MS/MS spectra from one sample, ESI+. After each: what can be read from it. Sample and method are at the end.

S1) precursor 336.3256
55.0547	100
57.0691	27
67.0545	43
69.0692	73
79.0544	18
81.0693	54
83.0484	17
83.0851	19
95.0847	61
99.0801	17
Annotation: Composition C22H42NO+; not identified further. Confidence 0.99. Eluted at 476 s.
Fragment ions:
  99.0801 = C6H11O+
  95.0847 = C7H11+
  83.0851 = C6H11+
  83.0484 = C5H7O+
  81.0693 = C6H9+
  79.0544 = C6H7+
  69.0692 = C5H9+
  67.0545 = C5H7+
  57.0691 = C4H9+
  55.0547 = C4H7+

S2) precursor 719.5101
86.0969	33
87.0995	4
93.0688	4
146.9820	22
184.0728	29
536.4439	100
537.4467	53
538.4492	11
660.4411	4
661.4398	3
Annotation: Lipid SM 34:4;O2 (C39H73N2O6P, [M+Na]+); chains and positions are not fixed. Confidence 0.96. Eluted at 485 s.
Fragment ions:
  146.9820 = C2H5NaO4P+
  86.0969 = C5H12N+

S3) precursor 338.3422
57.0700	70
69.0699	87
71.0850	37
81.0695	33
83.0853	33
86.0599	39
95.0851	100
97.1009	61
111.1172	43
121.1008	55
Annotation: Level 3: C22H43NO | [M+H]+ | FA 22:1 amide or isomer. Eluted at 532 s.
Fragment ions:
  121.1008 = C9H13+
  111.1172 = C8H15+
  97.1009 = C7H13+
  95.0851 = C7H11+
  86.0599 = C4H8NO+
  83.0853 = C6H11+
  81.0695 = C6H9+
  71.0850 = C5H11+
  69.0699 = C5H9+
  57.0700 = C4H9+

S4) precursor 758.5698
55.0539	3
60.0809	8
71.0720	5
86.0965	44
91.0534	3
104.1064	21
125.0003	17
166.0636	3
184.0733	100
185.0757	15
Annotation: [M+H]+ of PC 34:2, C42H80NO8P (rule-based lipid annotation). Eluted at 543 s.
Fragment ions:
  184.0733 = C5H15NO4P+
  125.0003 = C2H6O4P+
  104.1064 = C5H14NO+
  86.0965 = C5H12N+
  60.0809 = C3H10N+

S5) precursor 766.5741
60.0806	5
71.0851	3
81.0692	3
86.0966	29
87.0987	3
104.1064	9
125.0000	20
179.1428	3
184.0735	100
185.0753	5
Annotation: Composition C44H81NO7P+; not identified further. Likely class: Glycerophospholipids. Confidence 0.99. Eluted at 551 s.
Fragment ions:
  184.0735 = C5H15NO4P+
  125.0000 = C2H6O4P+
  104.1064 = C5H14NO+
  86.0966 = C5H12N+
  60.0806 = C3H10N+

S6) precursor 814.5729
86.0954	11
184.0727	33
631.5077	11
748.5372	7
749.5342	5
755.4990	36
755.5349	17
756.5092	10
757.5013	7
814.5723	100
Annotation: Composition C46H82NNaO7P+; not identified further. Confidence 0.97. Eluted at 552 s.
Fragment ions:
  814.5723 = C46H82NNaO7P+ precursor
  757.5013 = C42H73NNaO7P+•
  755.4990 = C43H73NaO7P+
  86.0954 = C5H12N+

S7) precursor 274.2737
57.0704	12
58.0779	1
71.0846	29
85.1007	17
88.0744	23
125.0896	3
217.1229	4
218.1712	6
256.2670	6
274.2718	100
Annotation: Composition C16H36NO2+; not identified further. Confidence 1.00. Eluted at 562 s.
Fragment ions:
  274.2718 = C16H36NO2+ precursor
  85.1007 = C6H13+
  71.0846 = C5H11+
  57.0704 = C4H9+

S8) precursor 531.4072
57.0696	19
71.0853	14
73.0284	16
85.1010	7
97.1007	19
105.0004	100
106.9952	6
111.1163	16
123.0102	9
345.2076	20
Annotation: [M+H]+ of C30H58O5S; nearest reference CCCCCCCCCCCCOC(=O)CCSCCC(=O)OCCCCCCC(O)CCCCC, or a close isomer. Branching and double-bond position are not determined by this spectrum. Eluted at 616 s.
Fragment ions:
  345.2076 = C18H33O4S+
  123.0102 = C3H7O3S+
  111.1163 = C8H15+
  105.0004 = C3H5O2S+
  97.1007 = C7H13+
  85.1010 = C6H13+
  73.0284 = C3H5O2+
  71.0853 = C5H11+

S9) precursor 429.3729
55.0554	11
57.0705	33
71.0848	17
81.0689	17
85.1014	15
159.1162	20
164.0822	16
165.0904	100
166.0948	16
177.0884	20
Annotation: Composition C29H49O2+; not identified further. Confidence 0.97. Eluted at 622 s.
Fragment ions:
  165.0904 = C10H13O2+
  164.0822 = C10H12O2+•
  159.1162 = C12H15+
  85.1014 = C6H13+
  81.0689 = C6H9+
  71.0848 = C5H11+
  57.0705 = C4H9+
Chance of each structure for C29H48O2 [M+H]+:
  0.37 Cc1c(C)c2c(c(C)c1O)C=CC(C)(CCCC(C)CCCC(C)CCCC(C)C)O2
  0.05 CC(=CCC1=C(C)C(=O)C(C)=C(C)C1=O)CCCC(C)CCCC(C)CCCC(C)C
  0.58 something else

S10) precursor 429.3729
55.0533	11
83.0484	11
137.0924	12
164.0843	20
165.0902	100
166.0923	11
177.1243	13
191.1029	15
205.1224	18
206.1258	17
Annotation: Composition C29H49O2+; not identified further. Confidence 0.99. Eluted at 660 s.
Fragment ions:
  205.1224 = C13H17O2+
  165.0902 = C10H13O2+
  83.0484 = C5H7O+
  55.0533 = C4H7+

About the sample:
Source: Tunicata
Mass spectrometer: 6545 Q-TOF LC/MS
Preparation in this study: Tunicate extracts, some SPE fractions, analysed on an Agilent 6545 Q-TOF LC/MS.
Method: Agilent 6545 Q-TOF LC/MS
Material: tunicate
Study: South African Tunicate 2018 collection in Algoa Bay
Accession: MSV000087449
